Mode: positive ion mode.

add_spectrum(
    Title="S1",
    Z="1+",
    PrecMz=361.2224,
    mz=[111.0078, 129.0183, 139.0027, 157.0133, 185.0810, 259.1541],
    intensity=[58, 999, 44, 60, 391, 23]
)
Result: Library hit: Tributyl citrate; C18H32O7; [M+H]+; CCCCOC(=O)CC(O)(CC(=O)OCCCC)C(=O)OCCCC. Eluted at 10.4 min.
Peaks:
  185.0810 C9H13O4+
  157.0133 C6H5O5+
  129.0183 C5H5O4+
  111.0078 C5H3O3+

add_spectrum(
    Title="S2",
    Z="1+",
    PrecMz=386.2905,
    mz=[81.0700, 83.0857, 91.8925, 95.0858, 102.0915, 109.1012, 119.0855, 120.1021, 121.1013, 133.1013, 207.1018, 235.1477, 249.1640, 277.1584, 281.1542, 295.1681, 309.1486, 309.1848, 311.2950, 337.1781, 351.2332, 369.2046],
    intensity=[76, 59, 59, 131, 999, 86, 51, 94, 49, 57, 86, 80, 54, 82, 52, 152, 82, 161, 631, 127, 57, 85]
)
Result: Ion formula C21H40NO5+; adduct and structure open. (p = 0.90). Eluted at 10.5 min.
Peaks:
  311.2950 C20H39O2+
  207.1018 C12H15O3+
  133.1013 C10H13+
  121.1013 C9H13+
  120.1021 C5H14NO2+
  119.0855 C9H11+
  109.1012 C8H13+
  102.0915 C5H12NO+
  95.0858 C7H11+
  83.0857 C6H11+
  81.0700 C6H9+
Candidates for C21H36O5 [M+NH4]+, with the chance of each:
  Carboprost, CCCCCC(C)(O)C=CC1C(O)CC(O)C1CC=CCCCC(=O)O: 0.24
  Beta-Cortol, CC12CCC(O)CC1CCC1C2C(O)CC2(C)C1CCC2(O)C(O)CO: 0.04
  none of these: 0.72

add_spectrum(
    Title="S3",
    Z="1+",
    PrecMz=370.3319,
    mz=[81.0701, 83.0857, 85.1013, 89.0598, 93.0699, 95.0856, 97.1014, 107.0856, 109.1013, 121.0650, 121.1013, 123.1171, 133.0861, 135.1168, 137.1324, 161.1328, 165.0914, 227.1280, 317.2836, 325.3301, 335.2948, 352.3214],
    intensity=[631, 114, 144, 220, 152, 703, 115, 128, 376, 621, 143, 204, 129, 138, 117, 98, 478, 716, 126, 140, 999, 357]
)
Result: Ion formula C22H44NO3+; adduct and structure open. (p = 0.99). Eluted at 10.6 min.
Peaks:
  352.3214 C22H42NO2+
  335.2948 C22H39O2+
  317.2836 C22H37O+
  165.0914 C10H13O2+
  161.1328 C12H17+
  137.1324 C10H17+
  135.1168 C10H15+
  123.1171 C9H15+
  121.1013 C9H13+
  121.0650 C8H9O+
  109.1013 C8H13+
  107.0856 C8H11+
  97.1014 C7H13+
  95.0856 C7H11+
  93.0699 C7H9+
  85.1013 C6H13+
  83.0857 C6H11+
  81.0701 C6H9+

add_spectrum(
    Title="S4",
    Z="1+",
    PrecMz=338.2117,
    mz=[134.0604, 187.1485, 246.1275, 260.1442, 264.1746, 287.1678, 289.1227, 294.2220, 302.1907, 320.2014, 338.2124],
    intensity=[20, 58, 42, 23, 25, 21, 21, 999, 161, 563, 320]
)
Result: Ion formula C22H28NO2+; adduct and structure open. (p = 1.00). Eluted at 10.6 min.
Peaks:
  338.2124 C22H28NO2+ precursor
  320.2014 C22H26NO+
  302.1907 C22H24N+
  294.2220 C21H28N+
  187.1485 C14H19+

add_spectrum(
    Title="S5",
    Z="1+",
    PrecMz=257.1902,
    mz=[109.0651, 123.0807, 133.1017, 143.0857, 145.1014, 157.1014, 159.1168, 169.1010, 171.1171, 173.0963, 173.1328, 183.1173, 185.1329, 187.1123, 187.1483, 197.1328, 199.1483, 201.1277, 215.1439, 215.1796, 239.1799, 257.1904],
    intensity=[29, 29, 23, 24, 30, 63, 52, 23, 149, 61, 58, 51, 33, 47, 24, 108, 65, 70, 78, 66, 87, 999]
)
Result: Ion formula C18H25O+; adduct and structure open. (p = 0.99). Eluted at 10.6 min.
Peaks:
  257.1904 C18H25O+ precursor
  239.1799 C18H23+
  215.1796 C16H23+
  215.1439 C15H19O+
  201.1277 C14H17O+
  199.1483 C15H19+
  197.1328 C15H17+
  187.1483 C14H19+
  187.1123 C13H15O+
  185.1329 C14H17+
  183.1173 C14H15+
  173.1328 C13H17+
  173.0963 C12H13O+
  171.1171 C13H15+
  169.1010 C13H13+
  159.1168 C12H15+
  157.1014 C12H13+
  145.1014 C11H13+
  143.0857 C11H11+
  133.1017 C10H13+
  123.0807 C8H11O+
  109.0651 C7H9O+
Candidates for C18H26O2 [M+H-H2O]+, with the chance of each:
  CC(=O)C=CC=C(C)C=CC1=C(C)C(O)CCC1(C)C: 0.22
  CC(=O)C=CC=C(C)C=CC1=C(C)CCC(O)C1(C)C (in silico): 0.05
  CC(=O)C=CC=C(C)C=CC1C(C)=CC(O)CC1(C)C: 0.03
  none of these: 0.70

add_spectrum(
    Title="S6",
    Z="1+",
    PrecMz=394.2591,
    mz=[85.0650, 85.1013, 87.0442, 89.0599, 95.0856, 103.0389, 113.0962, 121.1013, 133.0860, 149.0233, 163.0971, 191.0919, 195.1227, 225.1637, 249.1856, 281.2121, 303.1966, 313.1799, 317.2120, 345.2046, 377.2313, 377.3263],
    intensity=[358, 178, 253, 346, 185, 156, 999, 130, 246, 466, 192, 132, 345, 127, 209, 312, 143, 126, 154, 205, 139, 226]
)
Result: Ion C22H36NO5+, likely [M+NH4]+ of C22H32O5; structure open. (p = 0.83). Eluted at 10.7 min.
Peaks:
  317.2120 C20H29O3+
  313.1799 C20H25O3+
  303.1966 C19H27O3+
  281.2121 C17H29O3+
  249.1856 C16H25O2+
  195.1227 C8H19O5+
  191.0919 C8H15O5+
  163.0971 C7H15O4+
  149.0233 C8H5O3+
  121.1013 C9H13+
  113.0962 C7H13O+
  103.0389 C4H7O3+
  95.0856 C7H11+
  87.0442 C4H7O2+
  85.1013 C6H13+
  85.0650 C5H9O+

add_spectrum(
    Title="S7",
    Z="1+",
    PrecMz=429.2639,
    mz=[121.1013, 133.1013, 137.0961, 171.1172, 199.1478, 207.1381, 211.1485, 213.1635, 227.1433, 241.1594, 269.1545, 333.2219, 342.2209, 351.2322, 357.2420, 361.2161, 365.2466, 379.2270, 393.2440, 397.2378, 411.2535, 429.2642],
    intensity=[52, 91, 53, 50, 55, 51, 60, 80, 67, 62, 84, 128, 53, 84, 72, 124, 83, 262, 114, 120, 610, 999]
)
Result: Ion formula C26H37O5+; adduct and structure open. (p = 0.99). Eluted at 10.8 min.
Peaks:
  429.2642 C26H37O5+ precursor
  411.2535 C26H35O4+
  397.2378 C25H33O4+
  393.2440 C26H33O3+
  379.2270 C25H31O3+
  361.2161 C25H29O2+
  357.2420 C23H33O3+
  351.2322 C24H31O2+
  333.2219 C24H29O+
  269.1545 C18H21O2+
  241.1594 C17H21O+
  227.1433 C16H19O+
  213.1635 C16H21+
  211.1485 C16H19+
  207.1381 C13H19O2+
  199.1478 C15H19+
  171.1172 C13H15+
  137.0961 C9H13O+
  133.1013 C10H13+
  121.1013 C9H13+

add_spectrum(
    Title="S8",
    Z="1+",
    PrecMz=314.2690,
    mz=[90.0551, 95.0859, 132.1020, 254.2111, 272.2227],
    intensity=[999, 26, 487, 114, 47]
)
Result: Ion C18H36NO3+, likely [M+H]+ of C18H35NO3; structure open. Likely class: Carboxylic acids and derivatives. (p = 0.96). Eluted at 10.9 min.
Peaks:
  272.2227 C15H30NO3+
  254.2111 C15H28NO2+
  132.1020 C6H14NO2+
  90.0551 C3H8NO2+

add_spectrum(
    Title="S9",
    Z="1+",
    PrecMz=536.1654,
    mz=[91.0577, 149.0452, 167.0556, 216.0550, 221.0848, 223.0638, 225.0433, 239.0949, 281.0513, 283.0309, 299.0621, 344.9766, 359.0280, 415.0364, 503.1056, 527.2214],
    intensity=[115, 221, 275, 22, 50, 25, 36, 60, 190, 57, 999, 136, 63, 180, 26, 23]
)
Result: No confident match or formula. Eluted at 11.8 min.

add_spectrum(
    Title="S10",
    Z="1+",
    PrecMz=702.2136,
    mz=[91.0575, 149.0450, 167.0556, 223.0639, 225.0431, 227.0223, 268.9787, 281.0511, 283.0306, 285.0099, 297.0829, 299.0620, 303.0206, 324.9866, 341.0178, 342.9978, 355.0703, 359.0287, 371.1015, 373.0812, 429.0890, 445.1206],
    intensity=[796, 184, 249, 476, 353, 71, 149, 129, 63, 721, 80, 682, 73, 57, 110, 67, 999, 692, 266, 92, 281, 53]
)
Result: No confident match or formula. Eluted at 11.9 min.

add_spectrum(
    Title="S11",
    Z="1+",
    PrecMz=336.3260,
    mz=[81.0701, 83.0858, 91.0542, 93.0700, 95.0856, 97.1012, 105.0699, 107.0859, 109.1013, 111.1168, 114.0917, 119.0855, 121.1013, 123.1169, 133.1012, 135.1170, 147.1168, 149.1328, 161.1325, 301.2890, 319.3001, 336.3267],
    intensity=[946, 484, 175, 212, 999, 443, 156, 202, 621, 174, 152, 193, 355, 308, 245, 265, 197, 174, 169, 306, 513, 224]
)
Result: Ion formula C22H42NO+; adduct and structure open. (p = 0.99). Eluted at 11.9 min.
Peaks:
  336.3267 C22H42NO+ precursor
  319.3001 C22H39O+
  301.2890 C22H37+
  161.1325 C12H17+
  149.1328 C11H17+
  147.1168 C11H15+
  135.1170 C10H15+
  133.1012 C10H13+
  123.1169 C9H15+
  121.1013 C9H13+
  119.0855 C9H11+
  114.0917 C6H12NO+
  111.1168 C8H15+
  109.1013 C8H13+
  107.0859 C8H11+
  105.0699 C8H9+
  97.1012 C7H13+
  95.0856 C7H11+
  93.0700 C7H9+
  91.0542 C7H7+
  83.0858 C6H11+
  81.0701 C6H9+

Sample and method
Source given for the study: Ocean Environmental Samples
Acquired on: Q Exactive
Method: Q Exactive
Title: 220420 EcoHABMBARI0421 EnvMetabOrbi
Repository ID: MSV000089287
